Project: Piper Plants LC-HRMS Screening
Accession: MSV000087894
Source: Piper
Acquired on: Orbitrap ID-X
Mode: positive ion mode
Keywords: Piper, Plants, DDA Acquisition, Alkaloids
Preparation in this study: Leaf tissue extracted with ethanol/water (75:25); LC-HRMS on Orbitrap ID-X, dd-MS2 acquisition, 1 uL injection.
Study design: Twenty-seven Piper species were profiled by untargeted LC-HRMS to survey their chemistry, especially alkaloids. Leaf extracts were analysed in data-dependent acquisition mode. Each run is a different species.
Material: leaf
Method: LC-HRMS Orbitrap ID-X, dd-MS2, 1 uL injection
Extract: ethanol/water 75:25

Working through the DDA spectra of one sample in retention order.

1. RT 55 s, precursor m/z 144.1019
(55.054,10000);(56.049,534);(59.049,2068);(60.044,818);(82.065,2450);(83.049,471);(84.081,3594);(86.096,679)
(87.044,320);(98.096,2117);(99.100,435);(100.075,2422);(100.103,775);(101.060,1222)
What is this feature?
The ion is C7H14NO2+. Estimated probability 0.97.
Peak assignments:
  55.054 = C4H7+ (loss of C3H7NO2)
  56.049 = C3H6N+ (loss of C4H8O2)
  59.049 = C3H7O+ (loss of C4H7NO)
  60.044 = C2H6NO+ (loss of C5H8O)
  82.065 = C5H8N+ (loss of C2H6O2)
  83.049 = C5H7O+ (loss of C2H7NO)
  84.081 = C5H10N+ (loss of C2H4O2)
  86.096 = C5H12N+ (loss of C2H2O2)
  98.096 = C6H12N+ (loss of CH2O2)
  100.075 = C5H10NO+ (loss of C2H4O)
  101.060 = C5H9O2+ (loss of C2H5N)

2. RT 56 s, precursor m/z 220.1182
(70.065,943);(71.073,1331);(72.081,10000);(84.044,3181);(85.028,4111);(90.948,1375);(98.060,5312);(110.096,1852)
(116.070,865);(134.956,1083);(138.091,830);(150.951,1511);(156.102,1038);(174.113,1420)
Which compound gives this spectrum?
Ion C9H18NO5+, likely [M+H]+ of C9H17NO5; structure open. Likely class: Carboxylic acids and derivatives. Estimated probability 0.96.
Peak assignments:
  70.065 = C4H8N+ (loss of C5H10O5)
  72.081 = C4H10N+ (loss of C5H8O5)
  84.044 = C4H6NO+ (loss of C5H12O4)
  85.028 = C4H5O2+ (loss of C5H13NO3)
  98.060 = C5H8NO+ (loss of C4H10O4)
  110.096 = C7H12N+ (loss of C2H6O5)
  116.070 = C5H10NO2+ (loss of C4H8O3)
  138.091 = C8H12NO+ (loss of CH6O4)
  156.102 = C8H14NO2+ (loss of CH2O2 + H2O)
  174.113 = C8H16NO3+ (loss of CH2O2)

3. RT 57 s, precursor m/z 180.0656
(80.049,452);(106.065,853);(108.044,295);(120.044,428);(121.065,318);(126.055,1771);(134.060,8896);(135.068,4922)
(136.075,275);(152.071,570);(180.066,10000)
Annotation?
Ion C9H10NO3+, likely [M+H]+ of C9H9NO3; structure open. Estimated probability 0.87.
Peak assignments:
  80.049 = C5H6N+ (loss of C4H4O3)
  106.065 = C7H8N+ (loss of C2H2O3)
  120.044 = C7H6NO+ (loss of C2H4O2)
  126.055 = C6H8NO2+ (loss of C3H2O)
  134.060 = C8H8NO+ (loss of CH2O2)
  135.068 = C8H9NO+•
  152.071 = C8H10NO2+ (loss of CO)
  180.066 = precursor

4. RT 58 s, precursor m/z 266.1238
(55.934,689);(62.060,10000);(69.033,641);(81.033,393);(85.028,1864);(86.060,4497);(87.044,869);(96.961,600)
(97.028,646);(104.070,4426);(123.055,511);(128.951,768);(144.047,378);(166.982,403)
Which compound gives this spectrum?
Ion C10H20NO7+, likely [M+H]+ of C10H19NO7; structure open. Likely class: Organooxygen compounds. Estimated probability 0.98.
Peak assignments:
  62.060 = C2H8NO+
  69.033 = C4H5O+ (loss of C6H15NO6)
  85.028 = C4H5O2+ (loss of C6H15NO5)
  86.060 = C4H8NO+ (loss of C6H12O6)
  87.044 = C4H7O2+ (loss of C6H13NO5)
  97.028 = C5H5O2+ (loss of C5H15NO5)
  104.070 = C4H10NO2+ (loss of C6H10O5)
Structure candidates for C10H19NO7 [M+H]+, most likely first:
  CC(=O)NCCOC1OC(CO)C(O)C(O)C1O (in silico): 13%
  something else: 87%

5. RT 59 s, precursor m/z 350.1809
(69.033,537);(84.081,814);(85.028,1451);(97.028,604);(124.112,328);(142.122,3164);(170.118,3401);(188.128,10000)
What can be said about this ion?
Ion C15H28NO8+, likely [M+H]+ of C15H27NO8; structure open. Estimated probability 0.75.
Peak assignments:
  69.033 = C4H5O+
  84.081 = C5H10N+
  85.028 = C4H5O2+
  97.028 = C5H5O2+
  142.122 = C8H16NO+
  170.118 = C9H16NO2+ (loss of C6H12O6)
  188.128 = C9H18NO3+ (loss of C6H10O5)

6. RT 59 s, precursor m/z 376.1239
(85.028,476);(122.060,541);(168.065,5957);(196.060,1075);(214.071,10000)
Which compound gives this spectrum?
The ion is C15H22NO10+. Estimated probability 0.99.
Peak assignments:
  85.028 = C4H5O2+
  122.060 = C7H8NO+
  168.065 = C8H10NO3+
  196.060 = C9H10NO4+ (loss of C6H12O6)
  214.071 = C9H12NO5+ (loss of C6H10O5)

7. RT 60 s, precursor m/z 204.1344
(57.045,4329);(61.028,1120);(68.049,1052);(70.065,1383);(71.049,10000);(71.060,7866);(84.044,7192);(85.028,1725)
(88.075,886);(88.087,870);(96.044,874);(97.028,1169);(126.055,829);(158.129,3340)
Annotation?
Ion C8H18N3O3+, likely [M+H]+ of C8H17N3O3; structure open. Likely class: Hydroxy acids and derivatives. Estimated probability 0.95.
Peak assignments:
  57.045 = C2H5N2+ (loss of C6H13NO3)
  61.028 = C2H5O2+ (loss of C6H13N3O)
  68.049 = C4H6N+ (loss of C4H12N2O3)
  70.065 = C4H8N+ (loss of C4H10N2O3)
  71.049 = C4H7O+ (loss of C4H11N3O2)
  71.060 = C3H7N2+ (loss of C5H11NO3)
  84.044 = C4H6NO+ (loss of C4H12N2O2)
  85.028 = C4H5O2+ (loss of C4H13N3O)
  88.075 = C4H10NO+ (loss of C4H8N2O2)
  88.087 = C3H10N3+ (loss of C5H8O3)
  96.044 = C5H6NO+ (loss of C3H12N2O2)
  97.028 = C5H5O2+ (loss of C3H13N3O)
  126.055 = C6H8NO2+ (loss of C2H10N2O)
  158.129 = C7H16N3O+ (loss of CH2O2)
Structure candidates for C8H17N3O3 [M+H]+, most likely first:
  CN=C(NC)NCCCC(O)C(=O)O (in silico): 19%
  something else: 81%

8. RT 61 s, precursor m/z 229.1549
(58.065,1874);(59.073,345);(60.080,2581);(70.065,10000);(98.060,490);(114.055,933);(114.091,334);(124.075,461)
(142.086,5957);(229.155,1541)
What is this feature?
The ion is C11H21N2O3+. Likely class: Carboxylic acids and derivatives. Estimated probability 0.99.
Peak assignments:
  58.065 = C3H8N+ (loss of C8H13NO3)
  60.080 = C3H10N+ (loss of C8H11NO3)
  70.065 = C4H8N+ (loss of C7H13NO3)
  98.060 = C5H8NO+ (loss of C6H13NO2)
  114.055 = C5H8NO2+ (loss of C6H13NO)
  124.075 = C7H10NO+ (loss of C4H11NO2)
  142.086 = C7H12NO2+ (loss of C4H9NO)
  229.155 = precursor
Structure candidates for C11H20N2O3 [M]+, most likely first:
  Tmap, CC(C(=O)N1CCCC1C(=O)[O-])[N+](C)(C)C: 30%
  something else: 70%

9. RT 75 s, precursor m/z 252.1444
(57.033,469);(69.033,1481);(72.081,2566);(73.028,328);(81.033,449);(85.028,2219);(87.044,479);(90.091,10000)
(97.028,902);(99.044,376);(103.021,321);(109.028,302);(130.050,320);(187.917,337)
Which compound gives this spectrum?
The ion is C10H22NO6+. Estimated probability 1.00.
Peak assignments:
  57.033 = C3H5O+ (loss of C7H17NO5)
  69.033 = C4H5O+ (loss of C6H17NO5)
  72.081 = C4H10N+ (loss of C6H12O6)
  81.033 = C5H5O+ (loss of C5H17NO5)
  85.028 = C4H5O2+ (loss of C6H17NO4)
  87.044 = C4H7O2+ (loss of C6H15NO4)
  90.091 = C4H12NO+ (loss of C6H10O5)
  97.028 = C5H5O2+ (loss of C5H17NO4)

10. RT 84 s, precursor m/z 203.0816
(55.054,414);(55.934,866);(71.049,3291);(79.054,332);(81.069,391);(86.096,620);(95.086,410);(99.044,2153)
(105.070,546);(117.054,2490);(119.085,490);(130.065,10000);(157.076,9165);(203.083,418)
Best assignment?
Ion C11H11N2O2+, likely [M+H]+ of C11H10N2O2; structure open. Estimated probability 0.73.
Peak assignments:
  55.054 = C4H7+ (loss of C7H4N2O2)
  71.049 = C4H7O+ (loss of C7H4N2O)
  99.044 = C5H7O2+ (loss of C6H4N2)
  105.070 = C8H9+ (loss of C3H2N2O2)
  119.085 = C9H11+ (loss of C2N2O2)
  130.065 = C9H8N+ (loss of C2H3NO2)
  157.076 = C10H9N2+ (loss of CH2O2)
  203.083 = precursor

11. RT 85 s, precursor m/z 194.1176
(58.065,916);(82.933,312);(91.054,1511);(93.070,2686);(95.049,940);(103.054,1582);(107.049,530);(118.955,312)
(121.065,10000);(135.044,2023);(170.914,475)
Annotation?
The ion is C11H16NO2+. Estimated probability 1.00.
Peak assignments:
  58.065 = C3H8N+ (loss of C8H8O2)
  91.054 = C7H7+ (loss of C4H9NO2)
  93.070 = C7H9+ (loss of C4H7NO2)
  95.049 = C6H7O+ (loss of C5H9NO)
  103.054 = C8H7+ (loss of C3H9NO2)
  107.049 = C7H7O+ (loss of C4H9NO)
  121.065 = C8H9O+ (loss of C3H7NO)
  135.044 = C8H7O2+ (loss of C3H9N)

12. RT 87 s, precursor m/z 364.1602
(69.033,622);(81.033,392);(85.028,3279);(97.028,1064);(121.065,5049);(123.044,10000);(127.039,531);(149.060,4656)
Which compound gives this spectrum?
Ion C15H26NO9+, likely [M+NH4]+ of C15H22O9; structure open. Estimated probability 0.98.
Peak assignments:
  69.033 = C4H5O+
  85.028 = C4H5O2+
  97.028 = C5H5O2+
  121.065 = C8H9O+
  123.044 = C7H7O2+
  127.039 = C6H7O3+
  149.060 = C9H9O2+

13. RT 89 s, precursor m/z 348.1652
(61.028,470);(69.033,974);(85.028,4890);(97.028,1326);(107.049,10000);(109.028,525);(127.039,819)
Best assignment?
Ion C15H26NO8+, likely [M+NH4]+ of C15H22O8; structure open. Estimated probability 0.97.
Peak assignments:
  61.028 = C2H5O2+
  69.033 = C4H5O+
  85.028 = C4H5O2+
  97.028 = C5H5O2+
  107.049 = C7H7O+
  109.028 = C6H5O2+
  127.039 = C6H7O3+

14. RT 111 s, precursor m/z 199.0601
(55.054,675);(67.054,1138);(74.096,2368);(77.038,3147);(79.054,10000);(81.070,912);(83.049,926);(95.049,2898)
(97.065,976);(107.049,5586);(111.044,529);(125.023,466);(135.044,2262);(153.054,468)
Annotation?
Ion C9H11O5+, likely [M+H]+ of C9H10O5; structure open. Estimated probability 0.94.
Peak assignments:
  55.054 = C4H7+ (loss of C5H4O5)
  67.054 = C5H7+ (loss of C4H4O5)
  77.038 = C6H5+ (loss of C3H6O5)
  79.054 = C6H7+ (loss of C3H4O5)
  81.070 = C6H9+ (loss of C3H2O5)
  83.049 = C5H7O+ (loss of C4H4O4)
  95.049 = C6H7O+ (loss of C3H4O4)
  97.065 = C6H9O+ (loss of C3H2O4)
  107.049 = C7H7O+ (loss of C2H4O4)
  111.044 = C6H7O2+ (loss of C3H4O3)
  125.023 = C6H5O3+ (loss of C3H6O2)
  135.044 = C8H7O2+ (loss of CH2O2 + H2O)
  153.054 = C8H9O3+ (loss of CH2O2)

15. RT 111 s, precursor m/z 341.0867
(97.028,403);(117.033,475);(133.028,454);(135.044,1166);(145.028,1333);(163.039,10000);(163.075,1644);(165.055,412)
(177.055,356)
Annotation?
The ion is C15H17O9+. Estimated probability 0.98.
Peak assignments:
  97.028 = C5H5O2+
  117.033 = C8H5O+
  133.028 = C8H5O2+
  135.044 = C8H7O2+
  145.028 = C9H5O2+ (loss of C6H12O7)
  163.039 = C9H7O3+ (loss of C6H10O6)
  163.075 = C10H11O2+ (loss of C5H6O7)
  165.055 = C9H9O3+ (loss of C6H8O6)

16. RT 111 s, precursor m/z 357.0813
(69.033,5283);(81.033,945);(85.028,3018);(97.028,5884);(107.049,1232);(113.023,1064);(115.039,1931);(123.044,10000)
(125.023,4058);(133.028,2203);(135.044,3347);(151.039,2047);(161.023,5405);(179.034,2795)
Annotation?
The ion is C15H17O10+. Estimated probability 1.00.
Peak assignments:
  69.033 = C4H5O+
  81.033 = C5H5O+
  85.028 = C4H5O2+
  97.028 = C5H5O2+
  107.049 = C7H7O+
  113.023 = C5H5O3+
  115.039 = C5H7O3+
  123.044 = C7H7O2+
  125.023 = C6H5O3+
  133.028 = C8H5O2+
  135.044 = C8H7O2+
  151.039 = C8H7O3+
  161.023 = C9H5O3+ (loss of C6H12O7)
  179.034 = C9H7O4+ (loss of C6H10O6)

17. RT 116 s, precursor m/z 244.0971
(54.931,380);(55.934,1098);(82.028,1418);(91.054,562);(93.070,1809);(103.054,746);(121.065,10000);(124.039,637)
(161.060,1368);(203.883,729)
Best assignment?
Best ion formula, uncertain: C14H14NO3+. Estimated probability 0.68.
Peak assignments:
  82.028 = C4H4NO+ (loss of C10H10O2)
  91.054 = C7H7+ (loss of C7H7NO3)
  93.070 = C7H9+ (loss of C7H5NO3)
  103.054 = C8H7+ (loss of C6H7NO3)
  121.065 = C8H9O+ (loss of C6H5NO2)
  124.039 = C6H6NO2+ (loss of C8H8O)
  161.060 = C10H9O2+ (loss of C4H5NO)

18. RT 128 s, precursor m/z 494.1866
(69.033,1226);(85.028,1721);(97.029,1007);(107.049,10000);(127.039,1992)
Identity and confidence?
Ion C20H32NO13+, likely [M+NH4]+ of C20H28O13; structure open. Likely class: Organooxygen compounds. Estimated probability 0.72.
Peak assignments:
  69.033 = C4H5O+
  85.028 = C4H5O2+
  97.029 = C5H5O2+
  107.049 = C7H7O+
  127.039 = C6H7O3+

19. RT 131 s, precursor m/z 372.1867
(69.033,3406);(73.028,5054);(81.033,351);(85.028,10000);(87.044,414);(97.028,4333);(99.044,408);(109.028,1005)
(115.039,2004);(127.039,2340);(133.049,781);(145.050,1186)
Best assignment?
Ion C14H30NO10+, likely [M+NH4]+ of C14H26O10; structure open. Likely class: Organooxygen compounds. Estimated probability 0.96.
Peak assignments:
  69.033 = C4H5O+
  73.028 = C3H5O2+
  85.028 = C4H5O2+
  87.044 = C4H7O2+
  97.028 = C5H5O2+
  99.044 = C5H7O2+
  109.028 = C6H5O2+
  115.039 = C5H7O3+
  127.039 = C6H7O3+
  133.049 = C5H9O4+
  145.050 = C6H9O4+
Structure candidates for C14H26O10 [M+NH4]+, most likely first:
  CCCOC1OC(COC2OCC(O)C(O)C2O)C(O)C(O)C1O: 25%
  CC(C)OC1OC(COC2OCC(O)C(O)C2O)C(O)C(O)C1O: 4%
  something else: 71%

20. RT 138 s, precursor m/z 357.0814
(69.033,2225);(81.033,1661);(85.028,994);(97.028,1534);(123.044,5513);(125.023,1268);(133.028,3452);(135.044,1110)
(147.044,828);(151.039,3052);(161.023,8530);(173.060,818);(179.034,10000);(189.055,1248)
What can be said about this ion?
Ion C15H17O10+, likely [M+H]+ of C15H16O10; structure open. Likely class: Coumarins and derivatives. Estimated probability 0.93.
Peak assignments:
  69.033 = C4H5O+
  81.033 = C5H5O+
  85.028 = C4H5O2+
  97.028 = C5H5O2+
  123.044 = C7H7O2+
  125.023 = C6H5O3+
  133.028 = C8H5O2+
  135.044 = C8H7O2+
  147.044 = C9H7O2+
  151.039 = C8H7O3+
  161.023 = C9H5O3+ (loss of C6H12O7)
  173.060 = C11H9O2+ (loss of C4H8O8)
  179.034 = C9H7O4+ (loss of C6H10O6)
  189.055 = C11H9O3+ (loss of C4H8O7)

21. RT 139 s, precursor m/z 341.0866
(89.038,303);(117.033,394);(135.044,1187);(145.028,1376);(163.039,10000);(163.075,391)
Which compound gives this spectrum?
The ion is C15H17O9+. Estimated probability 0.98.
Peak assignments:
  135.044 = C8H7O2+
  145.028 = C9H5O2+ (loss of C6H12O7)
  163.039 = C9H7O3+ (loss of C6H10O6)

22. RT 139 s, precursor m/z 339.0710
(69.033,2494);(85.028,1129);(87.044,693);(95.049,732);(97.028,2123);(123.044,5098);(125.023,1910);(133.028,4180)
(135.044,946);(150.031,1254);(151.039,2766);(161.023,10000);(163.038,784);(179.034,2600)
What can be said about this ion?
Ion C15H15O9+, likely [M+H]+ of C15H14O9; structure open. Likely class: Coumarins and derivatives. Estimated probability 0.92.
Peak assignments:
  69.033 = C4H5O+
  85.028 = C4H5O2+
  87.044 = C4H7O2+
  95.049 = C6H7O+
  97.028 = C5H5O2+
  123.044 = C7H7O2+
  125.023 = C6H5O3+
  133.028 = C8H5O2+
  135.044 = C8H7O2+
  150.031 = C8H6O3+•
  151.039 = C8H7O3+ (loss of C7H8O6)
  161.023 = C9H5O3+ (loss of C6H10O6)
  163.038 = C9H7O3+ (loss of C6H8O6)
  179.034 = C9H7O4+ (loss of C6H8O5)

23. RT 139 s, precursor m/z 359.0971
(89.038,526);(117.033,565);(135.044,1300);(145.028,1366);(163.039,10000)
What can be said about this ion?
The ion is C15H19O10+. Estimated probability 0.99.
Peak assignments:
  89.038 = C7H5+
  117.033 = C8H5O+
  135.044 = C8H7O2+
  145.028 = C9H5O2+
  163.039 = C9H7O3+ (loss of C6H12O7)

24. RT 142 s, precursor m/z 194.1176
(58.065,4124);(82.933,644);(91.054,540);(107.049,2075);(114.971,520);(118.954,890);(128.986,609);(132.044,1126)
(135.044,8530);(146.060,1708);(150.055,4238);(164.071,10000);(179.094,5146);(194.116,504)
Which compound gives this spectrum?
The ion is C11H16NO2+. Estimated probability 0.95.
Peak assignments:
  58.065 = C3H8N+ (loss of C8H8O2)
  91.054 = C7H7+ (loss of C4H9NO2)
  107.049 = C7H7O+ (loss of C4H9NO)
  132.044 = C8H6NO+ (loss of C3H10O)
  135.044 = C8H7O2+ (loss of C3H9N)
  146.060 = C9H8NO+ (loss of C2H8O)
  150.055 = C8H8NO2+ (loss of C3H8)
  164.071 = C9H10NO2+ (loss of C2H6)
  179.094 = C10H13NO2+•
  194.116 = precursor

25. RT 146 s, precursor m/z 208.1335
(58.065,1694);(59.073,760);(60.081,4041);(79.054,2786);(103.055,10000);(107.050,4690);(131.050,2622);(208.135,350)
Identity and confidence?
The ion is C12H18NO2+. Estimated probability 1.00.
Peak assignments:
  58.065 = C3H8N+ (loss of C9H10O2)
  60.081 = C3H10N+ (loss of C9H8O2)
  79.054 = C6H7+ (loss of C6H11NO2)
  103.055 = C8H7+ (loss of C4H11NO2)
  107.050 = C7H7O+ (loss of C5H11NO)
  131.050 = C9H7O+ (loss of C3H11NO)
  208.135 = precursor

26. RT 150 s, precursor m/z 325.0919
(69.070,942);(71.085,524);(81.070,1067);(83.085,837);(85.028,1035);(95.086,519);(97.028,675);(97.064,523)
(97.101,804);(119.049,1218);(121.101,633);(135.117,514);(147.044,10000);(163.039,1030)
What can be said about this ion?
The ion is C15H17O8+. Likely class: Cinnamic acids and derivatives. Estimated probability 0.99.
Peak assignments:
  69.070 = C5H9+
  71.085 = C5H11+
  81.070 = C6H9+
  83.085 = C6H11+
  85.028 = C4H5O2+
  95.086 = C7H11+
  97.028 = C5H5O2+
  97.064 = C6H9O+
  97.101 = C7H13+
  119.049 = C8H7O+
  121.101 = C9H13+
  147.044 = C9H7O2+ (loss of C6H10O6)
  163.039 = C9H7O3+ (loss of C6H10O5)

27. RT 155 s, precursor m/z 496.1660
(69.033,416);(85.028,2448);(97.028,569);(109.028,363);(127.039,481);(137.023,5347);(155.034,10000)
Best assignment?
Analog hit: Fructofuranosyl 6-O-(4-hydroxybenzoyl)-alpha-D-glucopyranoside | O=C(OCC1OC(OC2(CO)OC(CO)C(O)C2O)C(O)C(O)C1O)c1ccc(O)cc1 | [M+NH4]+ | delta +15.9949 | +O. So [M+NH4]+ of C19H26O14. The link is tentative.
Peak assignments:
  69.033 = C4H5O+
  85.028 = C4H5O2+
  97.028 = C5H5O2+
  109.028 = C6H5O2+
  127.039 = C6H7O3+
  137.023 = C7H5O3+
  155.034 = C7H7O4+

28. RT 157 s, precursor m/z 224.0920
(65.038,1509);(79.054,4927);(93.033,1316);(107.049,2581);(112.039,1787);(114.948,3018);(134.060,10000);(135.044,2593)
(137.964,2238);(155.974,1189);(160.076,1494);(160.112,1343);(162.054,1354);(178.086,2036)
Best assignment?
The ion is C11H14NO4+. Estimated probability 0.98.
Peak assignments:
  65.038 = C5H5+ (loss of C6H9NO4)
  79.054 = C6H7+ (loss of C5H7NO4)
  93.033 = C6H5O+ (loss of C5H9NO3)
  107.049 = C7H7O+ (loss of C4H7NO3)
  112.039 = C5H6NO2+ (loss of C6H8O2)
  134.060 = C8H8NO+ (loss of C3H6O3)
  135.044 = C8H7O2+ (loss of C3H7NO2)
  160.076 = C10H10NO+ (loss of CH2O2 + H2O)
  162.054 = C9H8NO2+ (loss of C2H6O2)
  178.086 = C10H12NO2+ (loss of CH2O2)

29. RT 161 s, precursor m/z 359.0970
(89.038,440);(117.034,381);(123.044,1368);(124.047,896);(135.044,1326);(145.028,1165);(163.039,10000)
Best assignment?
Ion C15H19O10+, likely [M+H]+ of C15H18O10; structure open. Estimated probability 0.96.
Peak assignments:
  89.038 = C7H5+
  123.044 = C7H7O2+
  135.044 = C8H7O2+
  145.028 = C9H5O2+
  163.039 = C9H7O3+ (loss of C6H12O7)
Structure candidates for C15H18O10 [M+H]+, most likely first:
  O=C(C=Cc1ccc(O)c(O)c1)OC(C(=O)O)C(O)C(O)C(O)CO (in silico): 11%
  O=C(C=Cc1ccc(O)c(O)c1)OC(=O)C(O)C(O)C(O)C(O)CO: 9%
  O=C(C=Cc1ccc(O)c(O)c1)OCC(O)C(O)C(O)C(O)C(=O)O (in silico): 6%
  O=C(C=Cc1ccc(O)c(O)c1)OOCC1OC(O)C(O)C(O)C1O: 3%
  something else: 71%

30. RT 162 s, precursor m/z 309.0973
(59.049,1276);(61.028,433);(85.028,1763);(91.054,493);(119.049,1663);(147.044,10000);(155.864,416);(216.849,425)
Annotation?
The ion is C15H17O7+. Likely class: Cinnamic acids and derivatives. Estimated probability 1.00.
Peak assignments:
  59.049 = C3H7O+
  61.028 = C2H5O2+
  85.028 = C4H5O2+
  91.054 = C7H7+
  119.049 = C8H7O+ (loss of C7H10O6)
  147.044 = C9H7O2+ (loss of C6H10O5)

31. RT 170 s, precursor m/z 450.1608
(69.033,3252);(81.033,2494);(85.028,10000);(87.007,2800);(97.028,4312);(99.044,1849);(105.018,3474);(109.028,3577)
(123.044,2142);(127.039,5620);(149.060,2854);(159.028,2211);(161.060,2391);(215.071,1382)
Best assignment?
Ion C18H28NO12+, likely [M+NH4]+ of C18H24O12; structure open. Estimated probability 0.97.
Peak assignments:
  69.033 = C4H5O+
  81.033 = C5H5O+
  85.028 = C4H5O2+
  87.007 = C3H3O3+
  97.028 = C5H5O2+
  99.044 = C5H7O2+
  105.018 = C3H5O4+
  109.028 = C6H5O2+
  123.044 = C7H7O2+
  127.039 = C6H7O3+
  149.060 = C9H9O2+
  159.028 = C6H7O5+
  161.060 = C10H9O2+

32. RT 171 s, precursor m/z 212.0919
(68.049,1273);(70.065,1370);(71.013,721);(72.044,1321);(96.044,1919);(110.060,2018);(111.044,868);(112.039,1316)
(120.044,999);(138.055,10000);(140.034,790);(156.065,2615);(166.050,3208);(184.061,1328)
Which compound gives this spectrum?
Ion C10H14NO4+, likely [M+H]+ of C10H13NO4; structure open. Estimated probability 0.98.
Peak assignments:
  68.049 = C4H6N+ (loss of C6H8O4)
  70.065 = C4H8N+ (loss of C6H6O4)
  71.013 = C3H3O2+ (loss of C7H11NO2)
  72.044 = C3H6NO+ (loss of C7H8O3)
  96.044 = C5H6NO+ (loss of C5H8O3)
  110.060 = C6H8NO+ (loss of C4H6O3)
  111.044 = C6H7O2+ (loss of C4H7NO2)
  112.039 = C5H6NO2+ (loss of C5H8O2)
  120.044 = C7H6NO+ (loss of C3H8O3)
  138.055 = C7H8NO2+ (loss of C3H6O2)
  140.034 = C6H6NO3+ (loss of C4H8O)
  156.065 = C7H10NO3+ (loss of C3H4O)
  166.050 = C8H8NO3+ (loss of C2H6O)
  184.061 = C8H10NO4+ (loss of C2H4)

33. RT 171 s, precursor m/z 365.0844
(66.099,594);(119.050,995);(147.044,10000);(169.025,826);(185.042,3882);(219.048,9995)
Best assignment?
Ion C15H18NaO9+, likely [M+Na]+ of C15H18O9; structure open. Estimated probability 0.96.
Peak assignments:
  119.050 = C8H7O+
  147.044 = C9H7O2+
  169.025 = C9H6NaO2+ (loss of C6H12O7)
  185.042 = C6H10NaO5+ (loss of C9H8O4)
  219.048 = C6H12NaO7+ (loss of C9H6O2)
Structure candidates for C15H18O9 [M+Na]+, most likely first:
  O=C(C=Cc1ccc(O)cc1)OC(=O)C(O)C(O)C(O)C(O)CO: 9%
  O=C(C=Cc1ccc(O)cc1)OC(C(=O)O)C(O)C(O)C(O)CO (in silico): 7%
  O=C(C=Cc1ccc(O)cc1)OOCC1OC(O)C(O)C(O)C1O (in silico): 3%
  something else: 81%
